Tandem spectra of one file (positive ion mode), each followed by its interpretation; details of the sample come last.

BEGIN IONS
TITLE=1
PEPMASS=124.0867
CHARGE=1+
42.0330 999 C2H4N+ (C4H6N2 lost)
83.0607 621 C4H7N2+ (C2H3N lost)
91.0544 291
124.0865 969 C6H10N3+ precursor
END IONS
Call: Ion formula C6H10N3+; adduct and structure open. Class: Organonitrogen compounds. Observed at 16.9 min.

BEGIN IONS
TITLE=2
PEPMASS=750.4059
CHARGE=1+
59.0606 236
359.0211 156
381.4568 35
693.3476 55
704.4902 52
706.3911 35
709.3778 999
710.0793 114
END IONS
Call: Unassigned. Observed at 16.7 min.

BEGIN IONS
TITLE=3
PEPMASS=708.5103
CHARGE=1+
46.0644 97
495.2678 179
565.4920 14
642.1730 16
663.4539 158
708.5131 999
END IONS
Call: No confident match or formula. Observed at 16.3 min.

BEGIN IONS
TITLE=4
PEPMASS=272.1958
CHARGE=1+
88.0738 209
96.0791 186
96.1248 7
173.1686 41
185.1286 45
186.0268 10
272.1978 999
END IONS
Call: Unassigned. Observed at 16.8 min.

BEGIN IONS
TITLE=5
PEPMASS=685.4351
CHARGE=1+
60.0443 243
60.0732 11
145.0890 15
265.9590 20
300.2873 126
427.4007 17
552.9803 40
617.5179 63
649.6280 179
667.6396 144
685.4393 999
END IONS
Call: Unassigned. Observed at 16.4 min.

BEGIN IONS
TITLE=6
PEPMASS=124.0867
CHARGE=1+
42.0334 221 C2H4N+ (C4H6N2 lost)
66.0341 137 C4H4N+ (C2H6N2 lost)
83.0606 714 C4H7N2+ (C2H3N lost)
83.0950 28
124.0868 999 C6H10N3+ precursor
END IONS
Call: Ion formula C6H10N3+; adduct and structure open. Class: Organonitrogen compounds. Observed at 17.0 min.

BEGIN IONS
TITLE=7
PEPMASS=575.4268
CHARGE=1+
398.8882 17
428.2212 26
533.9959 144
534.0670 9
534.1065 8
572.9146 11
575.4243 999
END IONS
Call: Unassigned. Observed at 16.5 min.

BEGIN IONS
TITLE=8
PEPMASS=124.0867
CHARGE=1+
42.0331 277 C2H4N+ (C4H6N2 lost)
83.0605 66 C4H7N2+ (C2H3N lost)
95.0475 50 C4H5N3+•
107.0574 48
111.0485 55
124.0866 999 C6H10N3+ precursor
END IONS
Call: Ion formula C6H10N3+; adduct and structure open. Class: Organonitrogen compounds. Observed at 17.1 min.

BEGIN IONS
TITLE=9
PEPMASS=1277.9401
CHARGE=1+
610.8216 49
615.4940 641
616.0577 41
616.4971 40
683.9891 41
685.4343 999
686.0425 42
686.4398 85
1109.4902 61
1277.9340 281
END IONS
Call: No confident match or formula. Observed at 16.3 min.

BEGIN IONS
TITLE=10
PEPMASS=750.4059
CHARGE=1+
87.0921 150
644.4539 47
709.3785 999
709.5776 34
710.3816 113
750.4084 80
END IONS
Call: Not annotated. Observed at 16.7 min.

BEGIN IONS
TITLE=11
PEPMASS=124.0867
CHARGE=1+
42.0337 999 C2H4N+ (C4H6N2 lost)
77.0383 109
83.0609 456 C4H7N2+ (C2H3N lost)
107.0602 137 C6H7N2+ (NH3 lost)
124.0858 877 C6H10N3+ precursor
END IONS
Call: Ion formula C6H10N3+; adduct and structure open. Observed at 16.6 min.

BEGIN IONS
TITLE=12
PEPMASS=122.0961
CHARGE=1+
54.0051 30
79.0538 373 C6H7+ (C2H5N lost)
81.0692 23 C6H9+ (C2H3N lost)
93.0560 190
93.0732 49
94.0625 96
107.0727 79 C7H9N+•
122.0957 999 C8H12N+ precursor
END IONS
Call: Ion C8H12N+, likely [M+H]+ of C8H11N; structure open. Observed at 17.0 min.
Ranked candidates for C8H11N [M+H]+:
  N-ethylaniline, CCNc1ccccc1 0.42
  5-Ethyl-2-methylpyridine, CCc1ccc(C)nc1 0.25
  2-Ethylaniline, CCc1ccccc1N 0.07
  none of these 0.26

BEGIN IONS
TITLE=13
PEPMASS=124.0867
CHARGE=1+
42.0336 999 C2H4N+ (C4H6N2 lost)
43.0164 205
52.0301 237
66.0340 40 C4H4N+ (C2H6N2 lost)
77.0361 165
78.0336 108 C5H4N+ (CH6N2 lost)
END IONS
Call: Ion C6H10N3+, likely [M+H]+ of C6H9N3; structure open. Observed at 16.5 min.
Ranked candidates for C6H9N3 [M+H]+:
  3,3'-Iminobispropanenitrile, N#CCCNCCC#N 0.16
  2,4,6-trimethyl-1,3,5-triazine, Cc1nc(C)nc(C)n1 0.16
  Cyanomethine, Cc1cc(N)nc(C)n1 0.07
  none of these 0.61

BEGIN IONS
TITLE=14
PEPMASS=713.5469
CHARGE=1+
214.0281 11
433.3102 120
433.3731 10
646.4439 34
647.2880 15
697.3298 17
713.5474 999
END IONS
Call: Unknown. Observed at 17.1 min.

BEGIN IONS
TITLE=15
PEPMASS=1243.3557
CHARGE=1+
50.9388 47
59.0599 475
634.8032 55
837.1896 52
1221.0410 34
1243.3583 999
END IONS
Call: No annotation. Observed at 17.2 min.

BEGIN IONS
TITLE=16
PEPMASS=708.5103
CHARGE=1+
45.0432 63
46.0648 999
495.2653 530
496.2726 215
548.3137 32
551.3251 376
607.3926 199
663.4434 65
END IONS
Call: No annotation. Observed at 16.7 min.

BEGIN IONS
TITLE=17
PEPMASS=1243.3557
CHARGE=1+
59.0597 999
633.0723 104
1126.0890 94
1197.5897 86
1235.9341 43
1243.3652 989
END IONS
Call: Unassigned. Observed at 17.2 min.

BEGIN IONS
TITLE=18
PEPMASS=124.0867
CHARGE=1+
42.0335 999 C2H4N+ (C4H6N2 lost)
42.0572 53
83.0605 437 C4H7N2+ (C2H3N lost)
94.0637 190
94.0756 54
122.0231 137
124.0857 340 C6H10N3+ precursor
END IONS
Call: Ion formula C6H10N3+; adduct and structure open. Class: Organonitrogen compounds. Observed at 17.0 min.

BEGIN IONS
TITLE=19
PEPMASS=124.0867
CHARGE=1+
79.0532 182
83.0597 999 C4H7N2+ (C2H3N lost)
94.0656 142
104.9437 88
107.0606 118 C6H7N2+ (NH3 lost)
124.0877 834 C6H10N3+ precursor
END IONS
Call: Ion formula C6H10N3+; adduct and structure open. Observed at 16.5 min.

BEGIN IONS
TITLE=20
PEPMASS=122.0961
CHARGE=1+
53.0381 544 C4H5+ (C4H7N lost)
53.0723 32
83.9446 97
106.0652 309 C7H8N+ (CH4 lost)
122.0947 999 C8H12N+ precursor
END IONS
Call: Ion formula C8H12N+; adduct and structure open. Observed at 17.0 min.

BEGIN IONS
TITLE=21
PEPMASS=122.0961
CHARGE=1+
77.0372 878
77.0629 74
107.0727 999 C7H9N+•
107.1254 96
END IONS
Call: Ion C8H12N+, likely [M+H]+ of C8H11N; structure open. Class: Benzene and substituted derivatives. Observed at 17.1 min.
Ranked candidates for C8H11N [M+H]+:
  2,4-Dimethylaniline, Cc1ccc(N)c(C)c1 0.30
  3,4-Dimethylaniline, Cc1ccc(N)cc1C 0.12
  2,5-Xylidine, Cc1ccc(C)c(N)c1 0.12
  none of these 0.46

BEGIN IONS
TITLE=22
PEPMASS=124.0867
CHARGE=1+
42.0336 999 C2H4N+ (C4H6N2 lost)
66.0339 73 C4H4N+ (C2H6N2 lost)
67.0428 43
70.0656 49 C4H8N+ (C2H2N2 lost)
82.8747 60
83.0597 479 C4H7N2+ (C2H3N lost)
96.0778 104
124.0861 415 C6H10N3+ precursor
END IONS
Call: Ion formula C6H10N3+; adduct and structure open. Observed at 16.3 min.

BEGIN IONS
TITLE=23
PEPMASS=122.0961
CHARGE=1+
41.0372 224
77.0385 234 C6H5+ (C2H7N lost)
79.0538 999 C6H7+ (C2H5N lost)
79.0964 32
80.0484 144 C5H6N+ (C3H6 lost)
91.0508 77
92.0493 70 C6H6N+ (C2H6 lost)
106.0637 277
107.0720 104 C7H9N+•
120.0806 382
END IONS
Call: Ion C8H12N+, likely [M+H]+ of C8H11N; structure open. Class: Pyridines and derivatives. Observed at 17.2 min.
Ranked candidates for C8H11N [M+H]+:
  2,4,6-Trimethylpyridine, Cc1cc(C)nc(C)c1 0.48
  2,3,6-trimethylpyridine, Cc1ccc(C)c(C)n1 0.06
  none of these 0.46

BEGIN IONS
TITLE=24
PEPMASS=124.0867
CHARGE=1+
42.0330 254 C2H4N+ (C4H6N2 lost)
83.0601 999 C4H7N2+ (C2H3N lost)
124.0864 421 C6H10N3+ precursor
END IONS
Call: Ion formula C6H10N3+; adduct and structure open. Observed at 16.9 min.

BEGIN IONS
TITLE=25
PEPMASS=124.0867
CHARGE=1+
42.0331 141 C2H4N+ (C4H6N2 lost)
83.0595 117 C4H7N2+ (C2H3N lost)
106.0626 60
107.0679 24
124.0865 999 C6H10N3+ precursor
END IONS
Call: Ion formula C6H10N3+; adduct and structure open. Class: Organonitrogen compounds. Observed at 17.2 min.

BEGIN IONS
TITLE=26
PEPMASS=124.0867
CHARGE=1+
42.0338 440 C2H4N+ (C4H6N2 lost)
83.0609 999 C4H7N2+ (C2H3N lost)
83.0991 39
124.0868 850 C6H10N3+ precursor
END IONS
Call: Ion formula C6H10N3+; adduct and structure open. Observed at 17.1 min.

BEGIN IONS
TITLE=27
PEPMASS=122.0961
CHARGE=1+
92.0487 360 C6H6N+ (C2H6 lost)
92.0832 19
107.0720 257 C7H9N+•
122.0963 999 C8H12N+ precursor
END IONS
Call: Ion C8H12N+, likely [M+H]+ of C8H11N; structure open. Observed at 17.1 min.
Ranked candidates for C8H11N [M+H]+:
  5-Ethyl-2-methylpyridine, CCc1ccc(C)nc1 0.41
  2-Ethyl-5-methylpyridine, CCc1ccc(C)cn1 0.11
  N,N-Dimethylaniline, CN(C)c1ccccc1 0.07
  none of these 0.41

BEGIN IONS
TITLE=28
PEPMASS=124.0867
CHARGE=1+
42.0333 630 C2H4N+ (C4H6N2 lost)
83.0601 164 C4H7N2+ (C2H3N lost)
107.0612 71
124.0859 999 C6H10N3+ precursor
END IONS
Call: Ion formula C6H10N3+; adduct and structure open. Observed at 16.5 min.

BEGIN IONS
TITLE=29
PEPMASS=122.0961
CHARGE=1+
41.0383 127 C3H5+ (C5H7N lost)
65.0376 130 C5H5+ (C3H7N lost)
66.0460 999
77.0386 509 C6H5+ (C2H7N lost)
120.0806 160
END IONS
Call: Ion formula C8H12N+; adduct and structure open. Observed at 17.2 min.

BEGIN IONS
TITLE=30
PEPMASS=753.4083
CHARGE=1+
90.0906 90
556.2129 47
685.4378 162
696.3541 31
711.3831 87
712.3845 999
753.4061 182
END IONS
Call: Unassigned. Observed at 16.7 min.

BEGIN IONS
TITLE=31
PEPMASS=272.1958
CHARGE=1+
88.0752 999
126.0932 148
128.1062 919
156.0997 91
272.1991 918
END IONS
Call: No annotation. Observed at 16.8 min.

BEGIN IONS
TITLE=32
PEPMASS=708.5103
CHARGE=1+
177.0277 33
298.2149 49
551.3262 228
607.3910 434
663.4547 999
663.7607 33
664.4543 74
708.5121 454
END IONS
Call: No confident match or formula. Observed at 16.3 min.

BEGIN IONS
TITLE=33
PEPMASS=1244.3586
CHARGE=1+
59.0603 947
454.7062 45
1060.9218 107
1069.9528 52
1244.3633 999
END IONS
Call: Unassigned. Observed at 17.2 min.

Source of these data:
Species: Aspergillus section Flavi
Mass spectrometer: Agilent Quadrupole Time-of-Flight LC/MS
This injection: medium: Czapek yeast agar (CYA); time: 7 days; extract: isopropanol:ethyl acetate (1:3) with 1% formic acid; material: agar culture plugs
Project: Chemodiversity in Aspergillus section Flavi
